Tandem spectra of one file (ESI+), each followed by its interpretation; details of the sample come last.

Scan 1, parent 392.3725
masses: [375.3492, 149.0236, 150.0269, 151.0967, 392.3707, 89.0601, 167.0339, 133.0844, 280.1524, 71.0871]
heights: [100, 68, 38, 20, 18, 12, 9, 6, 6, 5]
annotation: ["C22H47O4+", null, null, "C6H15O4+", "C22H50NO4+ precursor", null, null, null, null, null]
C22H50NO4+; most likely C22H46O4 as [M+NH4]+. No structure assigned. Observed at 3.9 min.
Candidates for C22H46O4 [M+NH4]+, with the chance of each: 2-[2-(2-hexadecoxyethoxy)ethoxy]ethanol, CCCCCCCCCCCCCCCCOCCOCCOCCO: 0.48; not listed: 0.52

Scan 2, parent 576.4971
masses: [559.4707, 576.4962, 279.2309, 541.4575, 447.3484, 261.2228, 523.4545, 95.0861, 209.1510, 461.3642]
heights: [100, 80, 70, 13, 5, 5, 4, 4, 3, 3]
annotation: ["C36H63O4+", "C36H66NO4+ precursor", "C18H31O2+", null, "C28H47O4+", "C18H29O+", "C36H59O2+", null, null, null]
C36H66NO4+; most likely C36H62O4 as [M+NH4]+. No structure assigned. Likely class: Fatty Acyls. Observed at 4.1 min.

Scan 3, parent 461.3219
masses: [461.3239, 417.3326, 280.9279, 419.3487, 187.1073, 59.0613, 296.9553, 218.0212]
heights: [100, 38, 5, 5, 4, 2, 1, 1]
annotation: ["C26H46NaO5+ precursor", "C25H46NaO3+", null, null, null, null, null, null]
C26H46NaO5+; most likely C26H46O5 as [M+Na]+. No structure assigned. This ion alone may not settle the call. Observed at 4.1 min.

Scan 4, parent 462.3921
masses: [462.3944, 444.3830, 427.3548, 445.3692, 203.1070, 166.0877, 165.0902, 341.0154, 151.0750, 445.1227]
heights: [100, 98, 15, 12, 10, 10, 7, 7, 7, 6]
annotation: ["C29H52NO3+ precursor", "C29H50NO2+", "C29H47O2+", "C29H49O3+", "C13H15O2+", "C9H12NO2+", "C10H13O2+", null, "C9H11O2+", null]
Best ion formula, uncertain: C29H52NO3+. Observed at 4.2 min.

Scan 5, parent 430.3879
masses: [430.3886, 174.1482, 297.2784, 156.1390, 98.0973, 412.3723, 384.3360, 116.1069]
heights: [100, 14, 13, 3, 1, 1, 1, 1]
annotation: ["C25H52NO4+ precursor", "C9H20NO2+", "C19H37O2+", "C9H18NO+", "C6H12N+", null, null, "C6H14NO+"]
C25H52NO4+; most likely C25H51NO4 as [M+H]+. No structure assigned. Likely class: Fatty Acyls. Observed at 4.4 min.
Candidates for C25H51NO4 [M+H]+, with the chance of each: CCCCCCCCCCCCCCCC(=O)OC(C)CN(CC(C)O)CC(C)O (in silico): 0.17; not listed: 0.83

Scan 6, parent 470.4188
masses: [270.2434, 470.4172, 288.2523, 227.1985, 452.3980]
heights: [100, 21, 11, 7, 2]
annotation: ["C16H32NO2+", "C28H56NO4+ precursor", "C16H34NO3+", null, null]
C28H56NO4+; most likely C28H55NO4 as [M+H]+. No structure assigned. Likely class: Fatty Acyls. Observed at 4.8 min.
Candidates for C28H55NO4 [M+H]+, with the chance of each: 2-[dodecanoyl(2-hydroxyethyl)amino]ethyl dodecanoate, CCCCCCCCCCCC(=O)OCCN(CCO)C(=O)CCCCCCCCCCC: 0.43; 2-(2-dodecanoyloxyethylamino)ethyl dodecanoate, CCCCCCCCCCCC(=O)OCCNCCOC(=O)CCCCCCCCCCC: 0.08; not listed: 0.49

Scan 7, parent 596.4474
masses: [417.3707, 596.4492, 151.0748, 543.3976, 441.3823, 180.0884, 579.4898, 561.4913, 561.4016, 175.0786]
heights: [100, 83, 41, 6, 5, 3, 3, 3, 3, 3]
annotation: ["C28H49O2+", "C34H62NO7+ precursor", "C9H11O2+", null, null, null, null, null, null, null]
C34H62NO7+; most likely C34H58O7 as [M+NH4]+. No structure assigned. Likely class: Prenol lipids. Observed at 4.8 min.
Candidates for C34H58O7 [M+NH4]+, with the chance of each: Cc1c(OC2OC(CO)C(O)C(O)C2O)cc2c(c1C)OC(C)(CCCC(C)CCCC(C)CCCC(C)C)CC2 (in silico): 0.08; Cc1c(C)c2c(c(C3OC(CO)C(O)C(O)C3O)c1O)CCC(C)(CCCC(C)CCCC(C)CCCC(C)C)O2: 0.05; not listed: 0.87

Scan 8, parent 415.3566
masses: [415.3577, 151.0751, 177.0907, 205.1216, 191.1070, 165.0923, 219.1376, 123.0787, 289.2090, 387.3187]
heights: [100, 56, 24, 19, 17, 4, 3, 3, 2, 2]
annotation: ["C28H47O2+ precursor", "C9H11O2+", "C11H13O2+", "C13H17O2+", "C12H15O2+", "C10H13O2+", "C14H19O2+", null, null, null]
Ion formula C28H47O2+; adduct and structure open. Observed at 5.1 min.
Candidates for C28H46O2 [M+H]+, with the chance of each: CC(C)=CCCC(C)CCCC(C)CCCC1(C)CCc2cc(O)c(C)c(C)c2O1: 0.12; CC(C)=CCCC(C)CCCC(C)CCCC1(C)CCc2c(C)c(O)cc(C)c2O1: 0.07; not listed: 0.81

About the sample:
Organism: Homo sapiens
Study design: Plasma from patients with treatment-resistant depression undergoing electroconvulsive therapy was profiled by untargeted LC-MS. Samples were taken before the first ECT treatment and about 3 weeks later, before the tenth treatment, to look for biomarkers of treatment response.
Sample metadata: method: QTOF positive mode; treatment: electroconvulsive therapy; time: baseline before first ECT; material: blood plasma; clinical group: treatment-resistant depression
Dataset: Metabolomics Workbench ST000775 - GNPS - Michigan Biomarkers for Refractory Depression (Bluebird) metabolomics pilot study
Tags: Metabolomics Workbench, ST000775, MS analysis
